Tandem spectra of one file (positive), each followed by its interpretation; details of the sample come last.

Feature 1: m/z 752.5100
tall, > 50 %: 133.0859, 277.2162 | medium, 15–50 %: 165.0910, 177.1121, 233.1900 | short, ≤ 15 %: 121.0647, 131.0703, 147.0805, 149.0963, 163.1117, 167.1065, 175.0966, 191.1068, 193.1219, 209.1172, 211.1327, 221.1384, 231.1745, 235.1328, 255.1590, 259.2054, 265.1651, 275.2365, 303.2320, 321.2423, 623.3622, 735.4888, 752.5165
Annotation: Likely formula C38H70O13 ([M+NH4]+, ion C38H74NO13+). Retention 5.6 min.
Possible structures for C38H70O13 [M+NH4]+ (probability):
- 48% CC(C)(C)CC(C)(C)c1ccc(OCCOCCOCCOCCOCCOCCOCCOCCOCCOCCOCCOCCO)cc1
- 12% CCCCCCCCc1ccc(OCCOCCOCCOCCOCCOCCOCCOCCOCCOCCOCCOCCO)cc1
- 40% something else
Annotated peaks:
- 752.5165: C38H74NO13+ (precursor)
- 735.4888: C38H71O13+ loss of NH3
- 321.2423: C20H33O3+
- 303.2320: C20H31O2+
- 277.2162: C18H29O2+
- 275.2365: C19H31O+
- 259.2054: C18H27O+
- 235.1328: C14H19O3+
- 233.1900: C16H25O+
- 221.1384: C10H21O5+
- 211.1327: C12H19O3+
- 209.1172: C12H17O3+
- 191.1068: C12H15O2+
- 177.1121: C8H17O4+
- 175.0966: C8H15O4+
- 167.1065: C10H15O2+
- 165.0910: C10H13O2+
- 149.0963: C10H13O+
- 147.0805: C10H11O+
- 133.0859: C6H13O3+
- 131.0703: C6H11O3+
- 121.0647: C8H9O+

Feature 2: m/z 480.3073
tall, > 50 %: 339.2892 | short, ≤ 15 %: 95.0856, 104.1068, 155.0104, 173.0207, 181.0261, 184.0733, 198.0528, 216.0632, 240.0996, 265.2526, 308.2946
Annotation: Fragments are those of a lysophosphatidylethanolamine. Mass fits LPE 18:1, C23H46NO7P, as [M+H]+. Retention 8.0 min.
Annotated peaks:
- 339.2892: C21H39O3+
- 308.2946: C20H38NO+
- 240.0996: C8H19NO5P+
- 155.0104: C3H8O5P+

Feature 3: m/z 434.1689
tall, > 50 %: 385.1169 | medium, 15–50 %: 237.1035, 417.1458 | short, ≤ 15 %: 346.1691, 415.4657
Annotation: C20H30NNaO6P+ fits the precursor and fragments; [M+Na]+ of C20H30NO6P. Structure not assigned. Retention 10.2 min.

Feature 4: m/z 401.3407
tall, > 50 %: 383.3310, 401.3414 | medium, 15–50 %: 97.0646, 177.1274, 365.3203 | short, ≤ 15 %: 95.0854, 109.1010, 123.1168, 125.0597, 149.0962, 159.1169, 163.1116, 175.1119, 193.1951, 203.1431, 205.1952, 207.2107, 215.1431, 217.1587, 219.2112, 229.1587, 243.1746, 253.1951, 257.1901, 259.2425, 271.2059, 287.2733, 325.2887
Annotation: [M+H]+ of C27H44O2. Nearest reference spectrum 7-alpha-hydroxy-4-cholesten-3-one, CC(C)CCCC(C)C1CCC2C3C(O)CC4=CC(=O)CCC4(C)C3CCC12C; the fit is partial, so an isomer is as likely. Alternative with the same formula: 7alpha-Hydroxy-4-cholesten-3-one (CC(C)CCCC(C)C1CCC2C3C(O)C=C4CC(=O)CCC4(C)C3CCC12C). Belongs to Lipids and lipid-like molecules / Steroids and steroid derivatives. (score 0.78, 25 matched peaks). Retention 11.4 min.
Annotated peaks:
- 401.3414: C27H45O2+ (precursor)
- 383.3310: C27H43O+ loss of H2O
- 365.3203: C27H41+ loss of 2 H2O
- 325.2887: C24H37+ loss of C3H8O2
- 287.2733: C21H35+
- 271.2059: C19H27O+
- 257.1901: C18H25O+
- 229.1587: C16H21O+
- 217.1587: C15H21O+
- 207.2107: C15H27+
- 205.1952: C15H25+
- 203.1431: C14H19O+
- 193.1951: C14H25+
- 177.1274: C12H17O+
- 175.1119: C12H15O+
- 163.1116: C11H15O+
- 149.0962: C10H13O+
- 125.0597: C7H9O2+
- 123.1168: C9H15+
- 109.1010: C8H13+
- 97.0646: C6H9O+
- 95.0854: C7H11+

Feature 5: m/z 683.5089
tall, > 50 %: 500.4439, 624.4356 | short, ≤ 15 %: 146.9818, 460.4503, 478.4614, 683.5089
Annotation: Likely formula C36H73N2O6P ([M+Na]+, ion C36H73N2NaO6P+). Class: Sphingolipids. Retention 14.8 min.
Annotated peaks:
- 683.5089: C36H73N2NaO6P+ (precursor)
- 624.4356: C33H64NNaO6P+ loss of C3H9N
- 500.4439: C31H59NNaO2+
- 146.9818: C2H5NaO4P+

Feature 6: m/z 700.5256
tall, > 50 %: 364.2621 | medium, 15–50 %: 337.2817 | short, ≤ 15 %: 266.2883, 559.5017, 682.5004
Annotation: Composition C39H75NO7P+; not identified further. Class: Glycerophospholipids. Retention 20.4 min.

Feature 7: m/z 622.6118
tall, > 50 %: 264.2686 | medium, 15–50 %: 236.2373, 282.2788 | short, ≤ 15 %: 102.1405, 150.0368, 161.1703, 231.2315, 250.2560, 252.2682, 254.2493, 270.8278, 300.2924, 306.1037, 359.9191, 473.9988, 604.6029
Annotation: [M+H]+ of Cer 40:1;O2, C40H79NO3 (rule-based lipid annotation). Only the total of carbons and double bonds is known. Retention 24.4 min.
Annotated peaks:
- 604.6029: C40H78NO2+ loss of H2O
- 282.2788: C18H36NO+
- 264.2686: C18H34N+
- 252.2682: C17H34N+
- 236.2373: C16H30N+
- 231.2315: C14H31O2+

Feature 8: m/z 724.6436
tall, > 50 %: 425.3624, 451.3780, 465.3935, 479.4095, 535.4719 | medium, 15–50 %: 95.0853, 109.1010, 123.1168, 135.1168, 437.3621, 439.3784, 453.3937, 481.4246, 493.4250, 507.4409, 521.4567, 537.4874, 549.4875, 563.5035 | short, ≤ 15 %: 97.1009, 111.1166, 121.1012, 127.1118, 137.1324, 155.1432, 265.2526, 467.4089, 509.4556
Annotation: [M+NH4]+ of TG 41:1, C44H82O6 (rule-based lipid annotation). Retention 25.6 min.
Annotated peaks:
- 563.5035: C36H67O4+
- 549.4875: C35H65O4+
- 537.4874: C34H65O4+
- 535.4719: C34H63O4+
- 521.4567: C33H61O4+
- 509.4556: C32H61O4+
- 507.4409: C32H59O4+
- 493.4250: C31H57O4+
- 481.4246: C30H57O4+
- 479.4095: C30H55O4+
- 467.4089: C29H55O4+
- 465.3935: C29H53O4+
- 453.3937: C28H53O4+
- 451.3780: C28H51O4+
- 439.3784: C27H51O4+
- 437.3621: C27H49O4+
- 425.3624: C26H49O4+
- 265.2526: C18H33O+
- 155.1432: C10H19O+
- 137.1324: C10H17+
- 135.1168: C10H15+
- 127.1118: C8H15O+
- 123.1168: C9H15+
- 121.1012: C9H13+
- 111.1166: C8H15+
- 109.1010: C8H13+
- 97.1009: C7H13+
- 95.0853: C7H11+

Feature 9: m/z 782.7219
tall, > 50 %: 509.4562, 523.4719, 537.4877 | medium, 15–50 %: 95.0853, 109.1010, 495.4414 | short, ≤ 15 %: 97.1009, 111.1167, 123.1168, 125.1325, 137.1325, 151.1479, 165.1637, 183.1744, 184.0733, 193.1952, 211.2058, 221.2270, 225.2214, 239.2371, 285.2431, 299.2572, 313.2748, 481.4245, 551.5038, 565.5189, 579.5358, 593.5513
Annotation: Level 3: TG 45:0 | C48H92O6 | [M+NH4]+. Retention 27.3 min.
Annotated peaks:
- 565.5189: C36H69O4+
- 551.5038: C35H67O4+
- 537.4877: C34H65O4+
- 523.4719: C33H63O4+
- 509.4562: C32H61O4+
- 495.4414: C31H59O4+
- 481.4245: C30H57O4+
- 239.2371: C16H31O+
- 225.2214: C15H29O+
- 211.2058: C14H27O+
- 137.1325: C10H17+
- 123.1168: C9H15+
- 111.1167: C8H15+
- 109.1010: C8H13+
- 97.1009: C7H13+
- 95.0853: C7H11+

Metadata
Sample origin: Homo sapiens
Instrument: LTQ Velos ETD
This injection: method: LC-MS/MS lipidomics, positive mode; material: blood plasma; clinical group: undiagnosed disease network participant (proband or relative)
Dataset: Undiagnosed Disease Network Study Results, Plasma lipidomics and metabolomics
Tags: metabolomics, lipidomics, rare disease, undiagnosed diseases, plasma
